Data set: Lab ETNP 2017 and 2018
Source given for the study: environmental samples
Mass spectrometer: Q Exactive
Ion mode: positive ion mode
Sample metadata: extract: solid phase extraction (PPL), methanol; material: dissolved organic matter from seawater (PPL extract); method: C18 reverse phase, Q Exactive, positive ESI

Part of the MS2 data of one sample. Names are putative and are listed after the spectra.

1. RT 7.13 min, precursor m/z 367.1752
strong (>30%): 367.1743 [C19H27O7+ (precursor)] 349.1648 [C19H25O6+] 289.1442 [C17H21O4+] 229.1229 [C15H17O2+] 243.1384 [C16H19O2+] 271.1333 [C17H19O3+] 303.1598 [C18H23O4+] 331.1544 [C19H23O5+] 335.1492 [C18H23O6+] 173.0962 [C12H13O+]
2. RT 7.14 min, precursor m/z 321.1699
strong (>30%): 321.1696 [C18H25O5+ (precursor)] 303.1593 [C18H23O4+] 257.1540 [C17H21O2+] 275.1647 [C17H23O3+]
medium (5-30%): 243.1380 [C16H19O2+] 261.1489 [C16H21O3+] 285.1490 [C18H21O3+] 215.1076 [C14H15O2+] 201.0913 [C13H13O2+] 187.1120 [C13H15O+]
3. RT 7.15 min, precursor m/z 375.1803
strong (>30%): 375.1797 [C21H27O6+ (precursor)]
medium (5-30%): 357.1696 [C21H25O5+] 329.1750 [C20H25O4+] 269.1539 [C18H21O2+] 311.1642 [C20H23O3+] 357.2079 283.1694 [C19H23O2+] 297.1487 [C19H21O3+] 315.1598 [C19H23O4+] 119.0858 [C9H11+]
4. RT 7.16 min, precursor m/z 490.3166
strong (>30%): 490.3167 [C28H44NO6+ (precursor)] 110.0966 [C7H12N+] 472.3067 [C28H42NO5+]
medium (5-30%): 416.3140 93.0701 [C7H9+] 109.0649 [C7H9O+]
weak (<5%): 81.0701 [C6H9+] 95.0492 [C6H7O+] 161.0959 [C11H13O+] 105.0700
5. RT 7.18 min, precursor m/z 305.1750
strong (>30%): 305.1750 [C18H25O4+ (precursor)] 287.1646 [C18H23O3+] 145.1014 [C11H13+]
medium (5-30%): 245.1538 [C16H21O2+] 157.1015 [C12H13+] 259.1695 [C17H23O2+] 245.1167 [C15H17O3+] 269.1542 [C18H21O2+] 287.1291 171.1172 [C13H15+]
6. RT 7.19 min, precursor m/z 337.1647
strong (>30%): 235.1330 [C14H19O3+] 337.1634 [C18H25O6+ (precursor)] 97.0285 [C5H5O2+] 151.0756 [C9H11O2+]
medium (5-30%): 319.1542 [C18H23O5+] 259.1332 [C16H19O3+] 291.1593 [C17H23O4+] 207.1380 [C13H19O2+] 175.1120 [C12H15O+] 273.1489 [C17H21O3+]
7. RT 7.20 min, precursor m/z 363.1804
strong (>30%): 363.1796 [C20H27O6+ (precursor)] 345.1701 [C20H25O5+] 317.1751 [C19H25O4+]
medium (5-30%): 299.1645 [C19H23O3+] 327.1591 [C20H23O4+] 285.1486 [C18H21O3+] 257.1534 [C17H21O2+] 239.1430 [C17H19O+] 271.1333 [C17H19O3+] 145.1013 [C11H13+]
8. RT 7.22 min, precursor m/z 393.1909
strong (>30%): 393.1900 [C21H29O7+ (precursor)]
medium (5-30%): 375.1805 [C21H27O6+] 329.1748 [C20H25O4+] 315.1593 [C19H23O4+] 357.1696 [C21H25O5+] 297.1491 [C19H21O3+] 171.1167 [C13H15+] 333.1696 [C19H25O5+] 269.1542 [C18H21O2+] 255.1385 [C17H19O2+]
9. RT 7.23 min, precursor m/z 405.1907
strong (>30%): 405.1904 [C22H29O7+ (precursor)]
medium (5-30%): 387.1800 [C22H27O6+] 369.1696 [C22H25O5+] 341.1750 [C21H25O4+] 327.1597 [C20H23O4+] 359.1860 [C21H27O5+] 267.1382 [C18H19O2+] 107.0856 [C8H11+] 373.1651 [C21H25O6+] 281.1539 [C19H21O2+]
10. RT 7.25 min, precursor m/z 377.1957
strong (>30%): 377.1951 [C21H29O6+ (precursor)]
medium (5-30%): 359.1862 [C21H27O5+] 299.1649 [C19H23O3+] 313.1805 [C20H25O3+] 359.1477 211.1121 [C15H15O+] 157.1016 [C12H13+] 345.1723 257.1545 [C17H21O2+] 285.1492 [C18H21O3+]
11. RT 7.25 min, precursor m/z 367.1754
strong (>30%): 367.1736 [C19H27O7+ (precursor)] 229.1230 [C15H17O2+] 289.1437 [C17H21O4+] 349.1655 [C19H25O6+] 271.1334 [C17H19O3+] 243.1384 [C16H19O2+] 303.1595 [C18H23O4+] 187.1122 [C13H15O+] 317.1391 [C18H21O5+] 331.1539 [C19H23O5+]
12. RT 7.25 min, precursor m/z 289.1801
strong (>30%): 289.1803 [C18H25O3+ (precursor)] 231.1384 [C15H19O2+] 271.1696 [C18H23O2+]
medium (5-30%): 213.1278 [C15H17O+] 229.1572 187.1118 [C13H15O+] 171.1170 [C13H15+] 189.1277 [C13H17O+] 205.1227 [C13H17O2+] 185.1327 [C14H17+]

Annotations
1 (367.1752): Likely formula C19H26O7 ([M+H]+, ion C19H27O7+).
2 (321.1699): Ion formula C18H25O5+; adduct and structure open.
3 (375.1803): Ion formula C21H27O6+; adduct and structure open.
4 (490.3166): Ion formula C28H44NO6+; adduct and structure open.
5 (305.1750): Ion formula C18H25O4+; adduct and structure open.
6 (337.1647): Ion formula C18H25O6+; adduct and structure open.
7 (363.1804): Ion formula C20H27O6+; adduct and structure open.
8 (393.1909): Likely formula C21H28O7 ([M+H]+, ion C21H29O7+). Likely class: Prenol lipids.
9 (405.1907): Likely formula C22H28O7 ([M+H]+, ion C22H29O7+). Likely class: Prenol lipids.
10 (377.1957): Likely formula C21H28O6 ([M+H]+, ion C21H29O6+).
11 (367.1754): Ion formula C19H27O7+; adduct and structure open.
12 (289.1801): Ion formula C18H25O3+; adduct and structure open.
